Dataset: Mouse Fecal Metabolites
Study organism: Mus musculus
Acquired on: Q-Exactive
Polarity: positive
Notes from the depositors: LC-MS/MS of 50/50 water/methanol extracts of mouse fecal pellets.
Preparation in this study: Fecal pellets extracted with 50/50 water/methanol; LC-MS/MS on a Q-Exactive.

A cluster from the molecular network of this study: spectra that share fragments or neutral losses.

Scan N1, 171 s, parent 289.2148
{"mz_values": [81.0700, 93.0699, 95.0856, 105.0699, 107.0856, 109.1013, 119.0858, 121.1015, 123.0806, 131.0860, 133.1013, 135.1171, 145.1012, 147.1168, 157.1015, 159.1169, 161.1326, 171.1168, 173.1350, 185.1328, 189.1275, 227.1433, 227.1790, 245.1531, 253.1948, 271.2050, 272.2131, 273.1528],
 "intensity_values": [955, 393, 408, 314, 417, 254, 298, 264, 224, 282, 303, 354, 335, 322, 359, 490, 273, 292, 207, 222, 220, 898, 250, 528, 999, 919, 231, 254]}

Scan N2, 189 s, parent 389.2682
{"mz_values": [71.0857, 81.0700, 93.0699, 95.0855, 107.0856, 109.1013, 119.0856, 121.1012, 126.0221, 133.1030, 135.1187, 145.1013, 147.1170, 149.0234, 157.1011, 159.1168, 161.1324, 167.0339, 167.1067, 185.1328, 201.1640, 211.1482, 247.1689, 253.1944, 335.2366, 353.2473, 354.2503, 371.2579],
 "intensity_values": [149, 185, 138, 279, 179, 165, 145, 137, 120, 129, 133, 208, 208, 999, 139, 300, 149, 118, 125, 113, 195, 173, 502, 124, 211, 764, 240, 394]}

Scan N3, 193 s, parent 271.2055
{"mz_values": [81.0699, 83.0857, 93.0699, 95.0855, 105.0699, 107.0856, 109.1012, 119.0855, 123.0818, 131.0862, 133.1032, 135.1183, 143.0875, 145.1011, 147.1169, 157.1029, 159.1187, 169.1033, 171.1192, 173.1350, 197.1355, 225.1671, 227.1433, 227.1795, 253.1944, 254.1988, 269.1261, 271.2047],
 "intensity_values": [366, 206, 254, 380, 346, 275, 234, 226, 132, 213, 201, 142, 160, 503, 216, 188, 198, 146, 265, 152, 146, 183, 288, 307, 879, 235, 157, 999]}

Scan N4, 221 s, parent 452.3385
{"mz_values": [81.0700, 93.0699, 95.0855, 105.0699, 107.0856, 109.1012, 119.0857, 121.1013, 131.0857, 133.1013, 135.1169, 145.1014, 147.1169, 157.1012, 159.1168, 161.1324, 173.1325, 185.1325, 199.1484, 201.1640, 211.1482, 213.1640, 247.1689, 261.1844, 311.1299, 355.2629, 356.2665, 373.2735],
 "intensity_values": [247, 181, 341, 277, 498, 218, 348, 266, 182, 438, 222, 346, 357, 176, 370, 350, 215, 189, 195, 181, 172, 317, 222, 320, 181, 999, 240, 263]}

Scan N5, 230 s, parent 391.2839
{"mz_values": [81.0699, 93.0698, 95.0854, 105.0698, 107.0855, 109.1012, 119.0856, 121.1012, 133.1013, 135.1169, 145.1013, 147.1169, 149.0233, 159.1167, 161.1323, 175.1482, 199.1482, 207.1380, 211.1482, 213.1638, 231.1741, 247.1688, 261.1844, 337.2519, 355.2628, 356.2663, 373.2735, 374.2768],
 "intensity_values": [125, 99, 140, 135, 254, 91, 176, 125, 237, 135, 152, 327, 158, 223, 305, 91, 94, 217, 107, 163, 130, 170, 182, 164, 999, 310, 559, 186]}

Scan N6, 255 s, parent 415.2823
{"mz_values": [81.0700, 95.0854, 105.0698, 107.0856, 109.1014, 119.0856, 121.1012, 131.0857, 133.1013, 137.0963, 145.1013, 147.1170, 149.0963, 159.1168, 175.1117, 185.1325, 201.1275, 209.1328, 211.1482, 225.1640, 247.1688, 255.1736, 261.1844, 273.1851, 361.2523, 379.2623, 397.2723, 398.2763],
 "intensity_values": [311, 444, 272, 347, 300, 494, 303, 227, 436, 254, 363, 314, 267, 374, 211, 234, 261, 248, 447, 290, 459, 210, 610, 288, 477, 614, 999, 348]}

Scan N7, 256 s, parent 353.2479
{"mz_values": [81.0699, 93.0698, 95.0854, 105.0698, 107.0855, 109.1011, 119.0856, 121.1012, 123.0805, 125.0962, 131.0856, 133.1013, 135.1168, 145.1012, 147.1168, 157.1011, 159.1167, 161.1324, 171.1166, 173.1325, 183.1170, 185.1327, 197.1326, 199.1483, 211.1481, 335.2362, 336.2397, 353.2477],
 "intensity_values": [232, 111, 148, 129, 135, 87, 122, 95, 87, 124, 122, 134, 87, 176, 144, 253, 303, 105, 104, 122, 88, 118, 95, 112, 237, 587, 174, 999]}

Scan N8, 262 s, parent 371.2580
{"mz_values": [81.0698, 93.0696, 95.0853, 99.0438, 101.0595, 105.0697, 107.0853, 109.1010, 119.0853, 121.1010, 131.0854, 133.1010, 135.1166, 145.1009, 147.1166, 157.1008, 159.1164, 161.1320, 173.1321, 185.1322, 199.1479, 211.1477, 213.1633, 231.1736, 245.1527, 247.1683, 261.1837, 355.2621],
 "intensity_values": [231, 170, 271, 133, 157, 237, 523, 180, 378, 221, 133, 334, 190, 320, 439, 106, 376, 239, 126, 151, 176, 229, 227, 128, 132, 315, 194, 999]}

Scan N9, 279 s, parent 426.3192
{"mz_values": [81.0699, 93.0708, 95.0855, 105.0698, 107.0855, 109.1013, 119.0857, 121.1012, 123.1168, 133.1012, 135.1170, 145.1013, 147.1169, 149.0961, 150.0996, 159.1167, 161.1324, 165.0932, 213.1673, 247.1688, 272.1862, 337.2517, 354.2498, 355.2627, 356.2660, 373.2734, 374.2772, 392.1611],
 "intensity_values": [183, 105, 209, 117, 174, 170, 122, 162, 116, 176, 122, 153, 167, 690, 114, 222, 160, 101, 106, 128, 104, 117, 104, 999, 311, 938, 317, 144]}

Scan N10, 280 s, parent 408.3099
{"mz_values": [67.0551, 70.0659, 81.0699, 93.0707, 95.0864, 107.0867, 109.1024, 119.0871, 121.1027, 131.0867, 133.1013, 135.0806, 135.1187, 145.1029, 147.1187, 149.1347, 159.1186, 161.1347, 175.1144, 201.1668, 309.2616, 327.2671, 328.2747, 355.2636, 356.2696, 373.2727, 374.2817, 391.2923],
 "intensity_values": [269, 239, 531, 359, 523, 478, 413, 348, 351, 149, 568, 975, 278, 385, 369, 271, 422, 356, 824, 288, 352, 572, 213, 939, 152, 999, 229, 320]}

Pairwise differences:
N4 = N5 +C2H7NO (61.0545)
N9 = N5 +H5NO (35.0352)
N5 = N2 +H2 (2.0157)
N6 = N5 +C2 (23.9984)
N4 = N8 +C2H11NO2 (81.0805)
N9 = N10 +H2O (18.0092)
N6 = N7 +C2H6O2 (62.0345)
N7 = N3 +C5H6O (82.0424)
N1 = N3 +H2O (18.0093)

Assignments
N5: The precursor loses H2O (water) to 373.2735, H4O2 (two waters) to 355.2628. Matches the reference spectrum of cholic acid. Formula C24H40O5, ion [M+H-H2O]+, structure CC(CCC(=O)O)C1CCC2C3C(O)CC4CC(O)CCC4(C)C3CC(O)C12C. Alternative with the same formula: 1,3,12-Trihydroxycholan-24-oic acid (CC(CCC(=O)O)C1CCC2C3CCC4CC(O)CC(O)C4(C)C3CC(O)C12C).
N4: Fragment formulas: 355.2629 C24H35O2+, 133.1013 C10H13+, 107.0856 C8H11+. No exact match. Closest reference: cholic acid, CC(CCC(=O)O)C1CCC2C3C(O)CC4CC(O)CCC4(C)C3CC(O)C12C ([M+NH4]+ 426.3214), shifted by +26.0157 (+C2H2). 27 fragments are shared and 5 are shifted. That gives C26H42O5 ([M+NH4]+). The scaffold is a hypothesis.
N9: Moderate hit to cholic acid, CC(CCC(=O)O)C1CCC2C3C(O)CC4CC(O)CCC4(C)C3CC(O)C12C; C24H40O5 as [M+NH4]+. The formula is firmer than the structure.
N2: The ion is C24H37O4+.
N6: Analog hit: 3-Dehydrocholic acid | CC(CCC(=O)O)C1CCC2C3C(O)CC4CC(=O)CCC4(C)C3CC(O)C12C | [M+H-2H2O]+ | delta +44.0262 | +C2H4O. 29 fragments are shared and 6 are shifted. Ion formula C26H39O4+. The formula is firmer than the structure.
N8: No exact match. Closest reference: cholic acid, CC(CCC(=O)O)C1CCC2C3C(O)CC4CC(O)CCC4(C)C3CC(O)C12C ([M+H-2H2O]+ 373.2737), shifted by -2.0157 (-H2). (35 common, 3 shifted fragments) Ion formula C24H35O3+. The formula is firmer than the structure.
N10: The ion is C24H42NO4+.
N7: The ion is C24H33O2+. Confidence 0.99.
N3: The ion is C19H27O+.
N1: Formula C19H28O2, ion [M+H]+. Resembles Dehydroepiandrosterone (CC12CCC3C(CC=C4CC(O)CCC43C)C1CCC2=O) but not peak for peak; possibly an isomer. The isomer androstanedione (CC12CCC3C(CCC4CC(=O)CCC43C)C1CCC2=O) fits about as well.
